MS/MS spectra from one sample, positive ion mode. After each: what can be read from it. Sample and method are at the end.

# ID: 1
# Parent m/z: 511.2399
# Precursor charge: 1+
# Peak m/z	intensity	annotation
136.0757	100	C8H10NO+
311.1230	37	C14H19N2O6+
173.1285	35	C8H17N2O2+
201.1233	14	C9H17N2O3+
86.0965	10	C5H12N+
148.0604	8	C5H10NO4+
184.0733	4
137.0794	4
104.1070	3
84.0445	3
312.1248	3
87.0553	3
319.1649	2
70.0653	2
Assignment: Likely formula C23H34N4O9 ([M+H]+, ion C23H35N4O9+). Class: Polypeptides. tR 98 s.

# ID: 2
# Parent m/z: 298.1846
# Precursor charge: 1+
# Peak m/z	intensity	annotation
195.1227	100	C8H19O5+ (loss of C4H9NO2)
89.0598	41	C4H9O2+
87.0441	34	C4H7O2+
133.0860	23
120.0808	19
86.0966	15
70.0654	9
84.0809	7
129.1026	7
177.1121	6	C8H17O4+ (loss of C4H11NO3)
72.0812	5
151.0967	5	C6H15O4+ (loss of C6H13NO3)
80.9480	3
253.1642	3
Assignment: Likely formula C12H24O7 ([M+NH4]+, ion C12H28NO7+). tR 100 s.
Ranked candidates for C12H24O7 [M+NH4]+: O=CCOCCOCCOCCOCCOCCO 0.40; COC(=O)CCOCCOCCOCCOCCO 0.04; CC(C)(OCCOCCOCCOCCO)C(=O)O (in silico) 0.03; none of these 0.53

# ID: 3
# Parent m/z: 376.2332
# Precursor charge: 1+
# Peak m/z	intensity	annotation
376.2332	100	C18H34NO7+ precursor
87.0441	31	C4H7O2+
236.1491	11	C10H22NO5+ (loss of C8H12O2)
88.0474	10
95.0855	8	C7H11+
358.2227	8	C18H32NO6+ (loss of H2O)
131.0703	6	C6H11O3+
144.1019	5	C7H14NO2+
100.1120	5	C6H14N+
58.0656	4	C3H8N+
132.0735	4
89.0596	3	C4H9O2+
81.0700	3	C6H9+
123.0805	3	C8H11O+
Assignment: The ion is C18H34NO7+. tR 104 s.

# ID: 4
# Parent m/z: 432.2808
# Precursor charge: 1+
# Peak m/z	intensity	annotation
87.0441	100	C4H7O2+
89.0598	65	C4H9O2+
133.0859	41
86.0965	41
72.0810	20
131.0703	20	C6H11O3+
175.0968	15	C8H15O4+
70.0655	13
113.0597	10	C6H9O2+
177.1122	9	C8H17O4+
102.0913	8
414.2513	7
84.0810	7
351.2002	7	C16H31O8+ (loss of C2H11NO2)
Assignment: The ion is C18H42NO10+. Class: Organooxygen compounds. tR 105 s.

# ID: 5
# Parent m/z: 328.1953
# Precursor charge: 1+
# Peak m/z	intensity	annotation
117.0546	100	C5H9O3+
89.0597	78	C4H9O2+
133.0859	40
59.0495	16	C3H7O+
311.1691	14	C13H27O8+ (loss of NH3)
177.1121	10	C8H17O4+ (loss of C5H13NO4)
87.0441	7	C4H7O2+
161.0808	7	C7H13O4+ (loss of C6H17NO4)
90.0630	4
134.0892	3
131.0701	2
118.0580	2
103.0388	2
Assignment: Likely formula C13H26O8 ([M+NH4]+, ion C13H30NO8+). tR 111 s.
Ranked candidates for C13H26O8 [M+NH4]+: O=COCCOCCOCCOCCOCCOCCO 0.45; COC(=O)COCCOCCOCCOCCOCCO 0.11; none of these 0.44

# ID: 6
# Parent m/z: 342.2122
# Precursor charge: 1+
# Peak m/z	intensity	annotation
87.0441	100	C4H7O2+
175.0965	29	C8H15O4+ (loss of C6H17NO4)
89.0597	18	C4H9O2+
133.0859	9
131.0703	7	C6H11O3+
263.1487	6	C12H23O6+ (loss of C2H9NO2)
239.1489	4	C10H23O6+ (loss of C4H9NO2)
86.0965	3
157.0859	3
73.0287	2
113.0596	2
Assignment: Likely formula C14H28O8 ([M+NH4]+, ion C14H32NO8+). tR 111 s.
Ranked candidates for C14H28O8 [M+NH4]+: formylmethyl hexaethylene glycol, O=CCOCCOCCOCCOCCOCCOCCO 0.20; O=C(O)CCCOCCOCCOCCOCCOCCO (in silico) 0.04; 1,4,7,10,13,16-hexaoxacycloicosane-18,19-diol, OC1COCCOCCOCCOCCOCCOCC1O 0.04; none of these 0.72

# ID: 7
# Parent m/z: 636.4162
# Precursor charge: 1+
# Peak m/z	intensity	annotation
89.0597	100	C4H9O2+
133.0859	63
177.1122	16	C8H17O4+
87.0441	12	C4H7O2+
131.0703	4	C6H11O3+
221.1385	2
175.0965	2
90.0630	2
Assignment: Likely formula C28H58O14 ([M+NH4]+, ion C28H62NO14+). Class: Organooxygen compounds. tR 129 s.
Ranked candidates for C28H58O14 [M+NH4]+: CCOCCOCCOCCOCCOCCOCCOCCOCCOCCOCCOCCOCCOCCO 0.19; OCCOCCOCCOCCOCCOCCOCCCCOCCOCCOCCOCCOCCOCCO (in silico) 0.13; none of these 0.68

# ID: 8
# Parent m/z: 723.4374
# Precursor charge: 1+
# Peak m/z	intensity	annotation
89.0597	100	C4H9O2+
133.0859	50
87.0441	20	C4H7O2+
177.1121	9	C8H17O4+
131.0703	4	C6H11O3+
73.0650	3
175.0963	2
117.0909	2
Assignment: C32H66O17, seen as [M+H]+; assigned to HO-PEG16-OH, OCCOCCOCCOCCOCCOCCOCCOCCOCCOCCOCCOCCOCCOCCOCCOCCO. Class: Organooxygen compounds. tR 137 s.
Ranked candidates for C32H66O17 [M+H]+: HO-PEG16-OH, OCCOCCOCCOCCOCCOCCOCCOCCOCCOCCOCCOCCOCCOCCOCCOCCO 0.95; none of these 0.05

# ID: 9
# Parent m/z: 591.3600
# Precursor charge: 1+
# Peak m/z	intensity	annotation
89.0597	100	C4H9O2+
133.0858	51
87.0441	14	C4H7O2+
177.1121	9	C8H17O4+
131.0702	4	C6H11O3+
447.3469	3
73.0650	2
107.0702	2
Assignment: C26H54O14, seen as [M+H]+. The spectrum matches HO-PEG13-OH, OCCOCCOCCOCCOCCOCCOCCOCCOCCOCCOCCOCCOCCO (MSI level 2). tR 139 s.

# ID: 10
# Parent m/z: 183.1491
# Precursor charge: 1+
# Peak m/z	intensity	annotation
72.0810	100	C4H10N+ (loss of C6H9NO)
57.0703	12	C4H9+ (loss of C6H10N2O)
100.0756	11	C5H10NO+ (loss of C5H9N)
156.1384	9	C9H18NO+ (loss of HCN)
73.0843	2
Assignment: The ion is C10H19N2O+. tR 151 s.

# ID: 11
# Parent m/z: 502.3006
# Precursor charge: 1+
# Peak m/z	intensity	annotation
89.0597	100	C4H9O2+
502.3008	87	C25H44NO9+ precursor
133.0859	45
484.2883	17
87.0441	13	C4H7O2+
137.0598	11	C8H9O2+
177.1121	11	C8H17O4+
236.1490	10	C10H22NO5+
100.1120	8	C6H14N+
58.0655	7	C3H8N+
144.1018	6	C7H14NO2+
59.0496	4
184.0731	3
73.0286	3
Assignment: Ion formula probably C25H44NO9+. tR 157 s.

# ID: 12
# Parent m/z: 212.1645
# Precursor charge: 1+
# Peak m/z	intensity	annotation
212.1645	100	C12H22NO2+ precursor
166.1590	81	C11H20N+ (loss of CH2O2)
149.1326	58	C11H17+ (loss of CH5NO2)
83.0856	40	C6H11+ (loss of C6H11NO2)
81.0701	32	C6H9+ (loss of C6H13NO2)
107.0855	29	C8H11+ (loss of C4H11NO2)
69.0701	28	C5H9+ (loss of C7H13NO2)
93.0699	27	C7H9+ (loss of C5H13NO2)
167.1430	23	C11H19O+ (loss of CH3NO)
67.0545	18	C5H7+ (loss of C7H15NO2)
121.1009	16	C9H13+ (loss of C3H9NO2)
95.0855	16	C7H11+ (loss of C5H11NO2)
97.0647	15	C6H9O+ (loss of C6H13NO)
105.0699	13	C8H9+ (loss of C4H13NO2)
Assignment: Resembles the [M+H-H2O]+ spectrum of Dodecanedioic acid (O=C(O)CCCCCCCCCCC(=O)O, m/z 213.1485); the precursor differs by +HN -O. That gives C12H22NO2+. The scaffold is a hypothesis. tR 167 s.

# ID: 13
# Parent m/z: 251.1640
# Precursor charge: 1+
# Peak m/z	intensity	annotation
147.0804	100	C10H11O+ (loss of C5H12O2)
233.1536	82	C15H21O2+ (loss of H2O)
251.1642	69	C15H23O3+ precursor
137.0962	66	C9H13O+ (loss of C6H10O2)
163.1117	60	C11H15O+ (loss of C4H8O2)
121.1012	48	C9H13+ (loss of C6H10O3)
145.1010	33	C11H13+ (loss of C4H10O3)
119.0855	30	C9H11+ (loss of C6H12O3)
71.0494	28	C4H7O+ (loss of C11H16O2)
175.1114	27	C12H15O+ (loss of C3H8O2)
147.1170	26	C11H15+ (loss of C4H8O3)
107.0853	26	C8H11+ (loss of C7H12O3)
149.0966	26	C10H13O+ (loss of C5H10O2)
191.1432	25	C13H19O+ (loss of C2H4O2)
Assignment: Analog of 1-methyl-4-(6-methylhept-5-en-2-yl)-2,3-dioxabicyclo[2.2.2]oct-5-ene (CC(C)=CCCC(C)C12C=CC(C)(CC1)OO2); mass difference +13.9793, +O -H2. Likely C15H22O3, observed as [M+H]+. The formula is firmer than the structure. tR 168 s.

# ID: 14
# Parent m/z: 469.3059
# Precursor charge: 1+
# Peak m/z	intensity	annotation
469.3058	100	C28H41N2O4+ precursor
303.2062	13	C18H27N2O2+ (loss of C10H14O2)
152.1070	7	C9H14NO+
451.2953	5	C28H39N2O3+ (loss of H2O)
93.0699	5	C7H9+
134.0967	3	C9H12N+
89.0597	3
285.1966	3	C18H25N2O+ (loss of C10H16O3)
184.0731	2	C9H12O4+•
79.0543	2	C6H7+
121.1010	2	C9H13+
133.0860	2
122.0961	2	C8H12N+
149.0961	1	C10H13O+
Assignment: The ion is C28H41N2O4+. tR 172 s.

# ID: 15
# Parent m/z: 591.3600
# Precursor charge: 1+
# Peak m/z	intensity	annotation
89.0597	100	C4H9O2+
133.0858	51
87.0441	13	C4H7O2+
177.1121	12	C8H17O4+
184.0734	11
104.1069	8
447.3464	4
131.0704	3	C6H11O3+
175.0972	2	C8H15O4+
86.0964	2
107.0704	2
73.0651	2
Assignment: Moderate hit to HO-PEG13-OH, O(CCOCCOCCOCCO)CCOCCOCCOCCOCCOCCOCCOCCOCCO; C26H54O14 as [M+H]+. The formula is firmer than the structure. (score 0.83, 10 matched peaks). tR 172 s.

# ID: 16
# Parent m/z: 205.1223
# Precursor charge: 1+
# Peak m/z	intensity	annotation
145.1011	100	C11H13+ (loss of C2H4O2)
205.1222	53	C13H17O2+ precursor
187.1116	33	C13H15O+ (loss of H2O)
169.1010	26	C13H13+ (loss of 2 H2O)
131.0855	23	C10H11+ (loss of C3H6O2)
159.1169	20	C12H15+ (loss of CH2O2)
105.0697	16	C8H9+ (loss of C5H8O2)
91.0542	15	C7H7+ (loss of C6H10O2)
117.0697	14	C9H9+ (loss of C4H8O2)
143.0854	12	C11H11+ (loss of C2H6O2)
60.0448	10
141.0698	10	C11H9+ (loss of C2H8O2)
73.0286	9	C3H5O2+ (loss of C10H12)
114.0549	7
Assignment: The ion is C13H17O2+. tR 174 s.

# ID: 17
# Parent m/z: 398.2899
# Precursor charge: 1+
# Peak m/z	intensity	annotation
89.0597	100
147.1168	100	C11H15+
73.0286	90	C3H5O2+
119.0854	82	C9H11+
105.0699	69	C8H9+
205.1222	56	C13H17O2+ (loss of C9H23NO3)
133.0859	54
299.1995	53	C20H27O2+ (loss of C2H13NO3)
145.1012	53	C11H13+
91.0541	51	C7H7+
187.1120	44	C13H15O+
169.1009	42	C13H13+
69.0701	42	C5H9+
81.0700	41	C6H9+
Assignment: The ion is C22H40NO5+. tR 175 s.

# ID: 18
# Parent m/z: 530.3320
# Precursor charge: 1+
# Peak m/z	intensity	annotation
530.3320	100	C27H48NO9+ precursor
512.3211	22	C27H46NO8+ (loss of H2O)
137.0597	16	C8H9O2+
236.1491	12	C10H22NO5+
58.0655	11	C3H8N+
100.1120	9	C6H14N+
144.1019	9	C7H14NO2+
111.0440	3	C6H7O2+
277.1792	3	C17H25O3+
60.0812	3	C3H10N+
513.3242	3
81.0700	2	C6H9+
231.1745	2	C16H23O+
184.0729	2
Assignment: Ion formula probably C27H48NO9+. Another ion of the same compound would help confirm this. tR 176 s.

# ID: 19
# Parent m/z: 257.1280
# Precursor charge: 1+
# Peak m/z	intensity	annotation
257.1281	100	C15H17N2O2+ precursor
229.1331	52	C14H17N2O+ (loss of CO)
242.1047	47	C14H14N2O2+•
228.0888	34	C13H12N2O2+•
229.0975	33	C13H13N2O2+ (loss of C2H4)
212.1070	18	C14H14NO+ (loss of CH3NO)
200.0941	11	C12H12N2O+•
89.0597	9
201.1383	7	C13H17N2+ (loss of C2O2)
184.1120	6	C13H14N+ (loss of C2H3NO2)
241.0973	6	C14H13N2O2+ (loss of CH4)
240.1022	6	C15H14NO2+ (loss of NH3)
197.0833	6	C13H11NO+•
239.1200	5
Assignment: The ion is C15H17N2O2+. tR 181 s.

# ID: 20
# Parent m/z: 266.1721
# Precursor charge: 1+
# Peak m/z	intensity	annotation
266.1722	100	C13H25NNaO3+ precursor
137.0597	46	C8H9O2+ (loss of C5H16NNaO)
89.0597	24
73.0286	21	C3H5O2+ (loss of C10H20NNaO)
133.0858	13
249.1483	11
107.0854	8	C8H11+ (loss of C5H14NNaO3)
87.0441	6	C4H7O2+ (loss of C9H18NNaO)
81.0700	6	C6H9+ (loss of C7H16NNaO3)
220.1769	5
109.0647	5	C7H9O+ (loss of C6H16NNaO2)
119.0854	5	C9H11+ (loss of C4H14NNaO3)
79.0543	4	C6H7+ (loss of C7H18NNaO3)
111.0440	4	C6H7O2+ (loss of C7H18NNaO)
Assignment: The ion is C13H25NNaO3+. Another ion of the same compound would help confirm this. tR 182 s.

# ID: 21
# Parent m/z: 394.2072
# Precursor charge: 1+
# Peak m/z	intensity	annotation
69.0338	100	C4H5O+
89.0597	56	C4H9O2+
87.0441	37	C4H7O2+
155.0703	31	C8H11O3+
133.0859	26
101.0597	15	C5H9O2+
119.0704	13	C5H11O3+
173.0811	13	C8H13O4+
109.1012	12	C8H13+
81.0700	11	C6H9+
205.1066	11	C9H17O5+ (loss of C8H15NO4)
59.0496	10	C3H7O+
93.0699	9	C7H9+
139.0752	9	C8H11O2+
Assignment: Likely formula C17H28O9 ([M+NH4]+, ion C17H32NO9+). Another ion of the same compound would help confirm this. tR 187 s.

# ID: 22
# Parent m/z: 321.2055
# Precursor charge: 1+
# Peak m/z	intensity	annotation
211.1479	100	C16H19+ (loss of C3H10O4)
229.1585	93	C16H21O+ (loss of C3H8O3)
169.1013	87	C13H13+ (loss of C6H16O4)
131.0852	69	C10H11+ (loss of C9H18O4)
145.1011	67	C11H13+ (loss of C8H16O4)
321.2057	55	C19H29O4+ precursor
143.0853	50	C11H11+ (loss of C8H18O4)
105.0699	47	C8H9+
133.1012	47
95.0853	45	C7H11+
81.0701	44	C6H9+
91.0541	43	C7H7+
79.0542	43	C6H7+
119.0857	42	C9H11+
Assignment: Likely formula C19H28O4 ([M+H]+, ion C19H29O4+). tR 188 s.

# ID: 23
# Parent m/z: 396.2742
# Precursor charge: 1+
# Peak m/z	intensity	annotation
147.1168	100	C11H15+
105.0698	49	C8H9+
119.0855	48	C9H11+
91.0543	43	C7H7+
131.0855	35	C10H11+
93.0699	35	C7H9+
117.0698	33	C9H9+
129.0698	32	C10H9+
81.0700	31	C6H9+
169.1012	28	C13H13+
143.0855	26	C11H11+
79.0543	25	C6H7+
69.0701	25	C5H9+
67.0545	25	C5H7+
Assignment: Likely formula C22H34O5 ([M+NH4]+, ion C22H38NO5+). tR 189 s.

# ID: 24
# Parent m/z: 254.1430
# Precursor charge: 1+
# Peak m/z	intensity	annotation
198.0807	100	C7H12N5S+ (loss of C4H8)
254.1431	62	C11H20N5S+ precursor
87.0441	10
91.0324	4	C2H7N2S+ (loss of C9H13N3)
199.0839	3
83.0604	2	C4H7N2+ (loss of C7H13N3S)
Assignment: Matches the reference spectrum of Irgarol. Formula C11H19N5S, ion [M+H]+, structure C1CC1Nc1nc(NC(C)(C)C)nc(SC)n1. (Triazines). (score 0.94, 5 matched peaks). tR 192 s.

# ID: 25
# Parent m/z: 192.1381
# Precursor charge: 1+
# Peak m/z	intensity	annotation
119.0491	100	C8H7O+ (loss of C4H11N)
192.1381	86	C12H18NO+ precursor
128.0192	40
146.0298	8
87.0442	8
100.0755	7	C5H10NO+ (loss of C7H8)
131.0853	5	C10H11+ (loss of C2H7NO)
109.0647	5	C7H9O+ (loss of C5H9N)
91.0541	4
133.1013	4
120.0525	4
100.0242	3
133.0648	3
110.0087	3
Assignment: The ion is C12H18NO+. Class: Benzene and substituted derivatives. tR 192 s.

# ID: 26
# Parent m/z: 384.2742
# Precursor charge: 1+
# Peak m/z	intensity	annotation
147.1168	100	C11H15+
105.0698	62	C8H9+
119.0855	56	C9H11+
145.1011	49	C11H13+
299.2000	48	C20H27O2+ (loss of CH11NO3)
91.0542	45	C7H7+
69.0702	41	C5H9+
89.0597	41
205.1222	40	C13H17O2+ (loss of C8H21NO3)
169.1010	35	C13H13+
93.0698	34	C7H9+
131.0854	33	C10H11+
187.1116	32	C13H15O+ (loss of C8H23NO4)
171.1168	30	C13H15+
Assignment: The ion is C21H38NO5+. tR 197 s.

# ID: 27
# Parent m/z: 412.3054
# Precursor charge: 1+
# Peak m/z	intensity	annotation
147.1168	100	C11H15+
119.0855	95	C9H11+
205.1224	76	C13H17O2+
105.0699	67	C8H9+
91.0542	65	C7H7+
299.2002	63	C20H27O2+ (loss of C3H15NO3)
187.1120	57	C13H15O+
145.1010	49	C11H13+
81.0699	47	C6H9+
93.0699	43	C7H9+
117.0698	41	C9H9+
169.1015	40	C13H13+
143.0855	40	C11H11+
131.0854	40	C10H11+
Assignment: The ion is C23H42NO5+. tR 197 s.

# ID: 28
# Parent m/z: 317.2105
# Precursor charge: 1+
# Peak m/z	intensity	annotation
89.0597	100
145.1012	42	C11H13+ (loss of C9H16O3)
69.0702	41	C5H9+
133.0858	41
299.1993	40
205.1225	37	C13H17O2+ (loss of C7H12O)
131.0855	35	C10H11+ (loss of C10H18O3)
105.0698	35	C8H9+
93.0700	34	C7H9+
119.0855	33	C9H11+ (loss of C11H18O3)
117.0700	33	C9H9+
97.0648	32	C6H9O+
91.0541	31	C7H7+
73.0286	31	C3H5O2+
Assignment: The ion is C20H29O3+. tR 198 s.

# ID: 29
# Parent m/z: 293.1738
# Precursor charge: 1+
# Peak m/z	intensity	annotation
149.0961	100	C10H13O+ (loss of C7H12O3)
215.1431	21	C15H19O+ (loss of C2H6O3)
111.0440	16	C6H7O2+ (loss of C11H18O2)
197.1324	7	C15H17+ (loss of C2H8O4)
121.1011	7	C9H13+ (loss of C8H12O4)
83.0492	7	C5H7O+
157.1012	7	C12H13+ (loss of C5H12O4)
233.1535	6	C15H21O2+ (loss of C2H4O2)
145.1012	5	C11H13+ (loss of C6H12O4)
150.0995	4
131.0855	4	C10H11+ (loss of C7H14O4)
107.0855	4	C8H11+ (loss of C9H14O4)
175.1116	4
182.1089	4
Assignment: The ion is C17H25O4+. tR 200 s.

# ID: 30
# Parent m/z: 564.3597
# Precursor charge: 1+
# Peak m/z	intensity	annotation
89.0597	100	C4H9O2+
133.0858	60
184.0733	18	C9H12O4+•
104.1069	18
177.1121	16	C8H17O4+
87.0441	11	C4H7O2+
86.0965	4
131.0702	3
447.3466	3
547.3311	2
221.1384	2
Assignment: The ion is C24H54NO13+. Class: Organooxygen compounds. tR 200 s.

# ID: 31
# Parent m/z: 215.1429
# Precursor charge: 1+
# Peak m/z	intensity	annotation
215.1432	100	C15H19O+ precursor
197.1323	28	C15H17+ (loss of H2O)
145.1011	19	C11H13+ (loss of C4H6O)
159.0805	16	C11H11O+ (loss of C4H8)
95.0491	13	C6H7O+ (loss of C9H12)
119.0855	12	C9H11+ (loss of C6H8O)
182.1089	12	C14H14+•
187.1481	10	C14H19+ (loss of CO)
157.1012	10	C12H13+ (loss of C3H6O)
173.0960	9	C12H13O+ (loss of C3H6)
173.1324	8	C13H17+ (loss of C2H2O)
131.0855	6	C10H11+ (loss of C5H8O)
67.0545	5	C5H7+ (loss of C10H12O)
169.1012	5	C13H13+ (loss of C2H6O)
Assignment: The ion is C15H19O+. Class: Prenol lipids. tR 201 s.

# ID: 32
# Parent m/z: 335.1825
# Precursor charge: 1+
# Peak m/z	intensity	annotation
335.1829	100	C17H28NaO5+ precursor
89.0596	42
133.0859	19
107.0493	14	C7H7O+
79.0543	8	C6H7+
73.0285	8	C3H5O2+
95.0855	8	C7H11+
80.0544	7
107.0856	6	C8H11+
135.0802	6	C9H11O+
177.1118	6
102.0674	6
131.0854	6	C10H11+
81.0699	5	C6H9+
Assignment: The ion is C17H28NaO5+. Another ion of the same compound would help confirm this. tR 211 s.

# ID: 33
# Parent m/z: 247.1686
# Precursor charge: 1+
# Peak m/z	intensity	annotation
247.1690	100	C16H23O2+ precursor
91.0542	57	C7H7+ (loss of C9H16O2)
145.1011	51	C11H13+ (loss of C5H10O2)
105.0698	45	C8H9+ (loss of C8H14O2)
133.1012	45
119.0855	42	C9H11+ (loss of C7H12O2)
124.0868	42
81.0700	33	C6H9+ (loss of C10H14O2)
187.1481	27	C14H19+ (loss of C2H4O2)
131.0855	26	C10H11+ (loss of C6H12O2)
67.0545	21	C5H7+ (loss of C11H16O2)
211.1478	21	C16H19+ (loss of 2 H2O)
229.1587	20	C16H21O+ (loss of H2O)
185.1323	18	C14H17+ (loss of C2H6O2)
Assignment: The ion is C16H23O2+. tR 216 s.

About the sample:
Source given for the study: environmental samples
Mass spectrometer: Q Exactive
Preparation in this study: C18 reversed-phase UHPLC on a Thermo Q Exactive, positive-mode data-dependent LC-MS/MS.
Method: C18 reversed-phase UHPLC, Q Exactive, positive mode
Study: EMP 500 Metabolomics
Repository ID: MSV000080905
